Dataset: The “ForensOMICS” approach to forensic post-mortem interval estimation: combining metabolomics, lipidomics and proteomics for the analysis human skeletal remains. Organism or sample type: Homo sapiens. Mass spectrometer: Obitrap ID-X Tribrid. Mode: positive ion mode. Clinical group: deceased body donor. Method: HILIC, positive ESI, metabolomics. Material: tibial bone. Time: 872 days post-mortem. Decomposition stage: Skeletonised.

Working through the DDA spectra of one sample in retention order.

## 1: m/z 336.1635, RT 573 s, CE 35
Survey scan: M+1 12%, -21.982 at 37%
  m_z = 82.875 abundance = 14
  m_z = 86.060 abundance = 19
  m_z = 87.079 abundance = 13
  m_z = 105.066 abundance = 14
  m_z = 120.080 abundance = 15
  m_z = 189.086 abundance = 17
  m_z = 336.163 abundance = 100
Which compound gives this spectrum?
C13H23N5NaO4+; most likely C13H23N5O4 as [M+Na]+. No structure assigned. Another ion of the same compound would help confirm this.
Peak formulas, by exact mass: 336.163: precursor; 189.086: C7H13N2O4+; 120.080: C8H10N+; 87.079: C5H11O+; 86.060: C4H8NO+

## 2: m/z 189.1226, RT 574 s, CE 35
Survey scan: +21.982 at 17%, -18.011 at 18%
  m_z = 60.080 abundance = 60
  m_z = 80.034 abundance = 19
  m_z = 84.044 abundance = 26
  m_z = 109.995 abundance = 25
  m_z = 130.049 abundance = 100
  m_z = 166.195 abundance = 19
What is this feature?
Composition C8H17N2O3+; not identified further.
Peak formulas, by exact mass: 130.049: C5H8NO3+ (loss of C3H9N); 84.044: C4H6NO+; 80.034: CH6NO3+; 60.080: C3H10N+
Structure candidates for C8H16N2O3 [M+H]+, most likely first: DIBOA tetrahexose, C[N+](C)(C)C(CCC(N)=O)C(=O)[O-]: 23%; (3-carboxy-2-formamidopropyl)-trimethylazanium, C[N+](C)(C)CC(CC(=O)[O-])NC=O: 4%; none of these: 73%

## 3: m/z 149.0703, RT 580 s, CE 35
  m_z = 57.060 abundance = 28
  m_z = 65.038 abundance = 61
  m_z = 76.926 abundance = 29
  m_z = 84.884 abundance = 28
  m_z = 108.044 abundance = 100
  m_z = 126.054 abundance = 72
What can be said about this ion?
Composition C8H9N2O+; not identified further.
Peak formulas, by exact mass: 108.044: C6H6NO+ (loss of C2H3N); 65.038: C5H5+ (loss of C3H4N2O)

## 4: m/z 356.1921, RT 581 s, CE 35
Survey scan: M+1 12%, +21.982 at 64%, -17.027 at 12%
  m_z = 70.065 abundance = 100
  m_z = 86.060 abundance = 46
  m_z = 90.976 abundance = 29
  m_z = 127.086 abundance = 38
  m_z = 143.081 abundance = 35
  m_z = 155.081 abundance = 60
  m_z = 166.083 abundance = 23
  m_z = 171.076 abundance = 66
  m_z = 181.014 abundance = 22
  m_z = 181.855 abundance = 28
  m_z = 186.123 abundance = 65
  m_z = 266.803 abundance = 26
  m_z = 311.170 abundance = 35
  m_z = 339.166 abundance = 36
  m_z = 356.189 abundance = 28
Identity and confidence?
C15H26N5O5+; most likely C15H25N5O5 as [M+H]+. No structure assigned. Class: Carboxylic acids and derivatives.
Peak formulas, by exact mass: 356.189: precursor; 311.170: C14H23N4O4+ (loss of CH3NO); 186.123: C8H16N3O2+; 171.076: C7H11N2O3+; 155.081: C7H11N2O2+; 143.081: C6H11N2O2+; 127.086: C6H11N2O+; 86.060: C4H8NO+; 70.065: C4H8N+

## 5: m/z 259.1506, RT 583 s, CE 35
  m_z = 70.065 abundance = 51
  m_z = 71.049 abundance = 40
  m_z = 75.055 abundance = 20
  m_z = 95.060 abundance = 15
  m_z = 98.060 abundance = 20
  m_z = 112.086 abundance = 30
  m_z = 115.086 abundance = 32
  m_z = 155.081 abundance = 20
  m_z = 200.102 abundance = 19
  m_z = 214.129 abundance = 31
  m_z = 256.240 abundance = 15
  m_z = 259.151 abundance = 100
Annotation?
C9H19N6O3+; most likely C9H18N6O3 as [M+H]+. No structure assigned. Class: Carboxylic acids and derivatives.
Peak formulas, by exact mass: 259.151: precursor; 214.129: C8H16N5O2+ (loss of CH3NO); 200.102: C8H14N3O3+ (loss of CH5N3); 155.081: C7H11N2O2+; 115.086: C5H11N2O+; 112.086: C5H10N3+; 98.060: C5H8NO+; 95.060: C5H7N2+; 75.055: C2H7N2O+; 71.049: C4H7O+; 70.065: C4H8N+
Structure candidates for C9H18N6O3 [M+H]+, most likely first: NC(=O)C(CCCN=C(N)N)NC(=O)CNC=O: 16%; NC(=O)CNC(=O)C(CCCN=C(N)N)NC=O (in silico): 14%; NCC(=O)NC(CCCN=C(N)N)C(=O)NC=O (in silico): 3%; none of these: 67%

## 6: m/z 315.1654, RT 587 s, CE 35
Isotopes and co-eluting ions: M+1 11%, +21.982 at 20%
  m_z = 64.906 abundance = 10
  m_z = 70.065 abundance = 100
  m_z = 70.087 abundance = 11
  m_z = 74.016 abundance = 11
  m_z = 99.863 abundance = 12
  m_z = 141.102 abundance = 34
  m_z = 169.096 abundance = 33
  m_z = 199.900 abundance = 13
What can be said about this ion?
C13H23N4O5+; most likely C13H22N4O5 as [M+H]+. No structure assigned. Class: Polypeptides.
Peak formulas, by exact mass: 169.096: C8H13N2O2+; 141.102: C7H13N2O+; 70.065: C4H8N+

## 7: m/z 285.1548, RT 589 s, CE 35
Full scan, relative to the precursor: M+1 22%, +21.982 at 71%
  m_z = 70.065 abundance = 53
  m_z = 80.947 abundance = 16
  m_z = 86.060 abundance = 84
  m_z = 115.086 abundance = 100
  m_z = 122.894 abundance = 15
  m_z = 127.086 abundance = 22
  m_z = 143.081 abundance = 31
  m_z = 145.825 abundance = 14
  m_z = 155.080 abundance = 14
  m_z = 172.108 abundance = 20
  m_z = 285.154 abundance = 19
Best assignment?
C12H21N4O4+; most likely C12H20N4O4 as [M+H]+. No structure assigned. Class: Carboxylic acids and derivatives.
Peak formulas, by exact mass: 285.154: precursor; 172.108: C7H14N3O2+; 155.080: C7H11N2O2+; 143.081: C6H11N2O2+; 127.086: C6H11N2O+; 115.086: C5H11N2O+; 86.060: C4H8NO+; 70.065: C4H8N+
Structure candidates for C12H20N4O4 [M+H]+, most likely first: NC(=O)C1CCCN1C(=O)CNC(=O)C1CC(O)CN1 (in silico): 21%; none of these: 79%

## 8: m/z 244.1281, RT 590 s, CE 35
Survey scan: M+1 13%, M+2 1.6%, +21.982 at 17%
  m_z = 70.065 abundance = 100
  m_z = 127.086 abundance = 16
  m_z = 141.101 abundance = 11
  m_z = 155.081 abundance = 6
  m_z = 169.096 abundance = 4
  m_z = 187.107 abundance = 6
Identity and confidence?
C10H18N3O4+; most likely C10H17N3O4 as [M+H]+. No structure assigned.
Peak formulas, by exact mass: 187.107: C8H15N2O3+ (loss of C2H3NO); 169.096: C8H13N2O2+ (loss of C2H5NO2); 155.081: C7H11N2O2+ (loss of C3H7NO2); 141.101: C7H13N2O+; 127.086: C6H11N2O+; 70.065: C4H8N+
Structure candidates for C10H17N3O4 [M+H]+, most likely first: Gly-Pro-Ala, CC(NC(=O)C1CCCN1C(=O)CN)C(=O)O: 21%; Pro-Ala-Gly, CC(NC(=O)C1CCCN1)C(=O)NCC(=O)O: 5%; none of these: 74%

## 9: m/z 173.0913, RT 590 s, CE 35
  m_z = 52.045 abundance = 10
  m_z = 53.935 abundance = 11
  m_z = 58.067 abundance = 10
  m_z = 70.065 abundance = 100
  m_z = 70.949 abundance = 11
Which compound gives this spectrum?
Composition C7H13N2O3+; not identified further. Class: Carboxylic acids and derivatives. Possibly formed in the source.
Peak formulas, by exact mass: 70.065: C4H8N+

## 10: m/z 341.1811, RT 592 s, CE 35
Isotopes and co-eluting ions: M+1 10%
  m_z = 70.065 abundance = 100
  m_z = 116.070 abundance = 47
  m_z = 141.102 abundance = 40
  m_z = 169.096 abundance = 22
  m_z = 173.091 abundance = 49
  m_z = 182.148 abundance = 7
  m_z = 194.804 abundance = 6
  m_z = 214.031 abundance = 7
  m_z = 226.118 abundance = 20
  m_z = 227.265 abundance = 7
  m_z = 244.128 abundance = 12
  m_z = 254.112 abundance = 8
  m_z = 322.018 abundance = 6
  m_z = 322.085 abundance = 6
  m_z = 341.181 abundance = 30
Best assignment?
C15H25N4O5+; most likely C15H24N4O5 as [M+H]+. No structure assigned. Class: Polypeptides.
Peak formulas, by exact mass: 341.181: precursor; 254.112: C11H16N3O4+ (loss of C4H9NO); 244.128: C10H18N3O4+ (loss of C5H7NO); 226.118: C10H16N3O3+; 173.091: C7H13N2O3+; 169.096: C8H13N2O2+; 141.102: C7H13N2O+; 116.070: C5H10NO2+; 70.065: C4H8N+
Structure candidates for C15H24N4O5 [M+H]+, most likely first: CC(NC(=O)C1CCCN1)C(=O)NCC(=O)N1CCCC1C(=O)O (in silico): 23%; none of these: 77%

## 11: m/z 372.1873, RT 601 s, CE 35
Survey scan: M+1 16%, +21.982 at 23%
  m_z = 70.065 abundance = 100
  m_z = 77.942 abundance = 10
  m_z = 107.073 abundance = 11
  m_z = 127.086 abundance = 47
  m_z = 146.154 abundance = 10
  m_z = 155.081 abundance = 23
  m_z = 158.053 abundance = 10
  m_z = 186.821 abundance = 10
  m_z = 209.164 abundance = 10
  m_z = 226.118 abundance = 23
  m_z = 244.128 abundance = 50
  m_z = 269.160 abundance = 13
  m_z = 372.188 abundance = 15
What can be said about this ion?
C15H26N5O6+; most likely C15H25N5O6 as [M+H]+. No structure assigned. Class: Polypeptides.
Peak formulas, by exact mass: 372.188: precursor; 269.160: C12H21N4O3+; 244.128: C10H18N3O4+; 226.118: C10H16N3O3+; 209.164: C12H21N2O+; 155.081: C7H11N2O2+; 127.086: C6H11N2O+; 107.073: C7H9N+•; 70.065: C4H8N+
Structure candidates for C15H25N5O6 [M+H]+, most likely first: CC(N)C(=O)NCC(=O)N1CCCC1C(=O)NC(C)C(=O)NCC(=O)O (in silico): 21%; none of these: 79%

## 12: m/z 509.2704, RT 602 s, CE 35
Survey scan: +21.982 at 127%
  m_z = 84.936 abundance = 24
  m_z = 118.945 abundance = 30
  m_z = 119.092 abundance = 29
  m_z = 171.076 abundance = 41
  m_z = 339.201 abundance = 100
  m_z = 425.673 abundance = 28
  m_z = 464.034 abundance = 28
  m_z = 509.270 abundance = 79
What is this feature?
Not annotated.
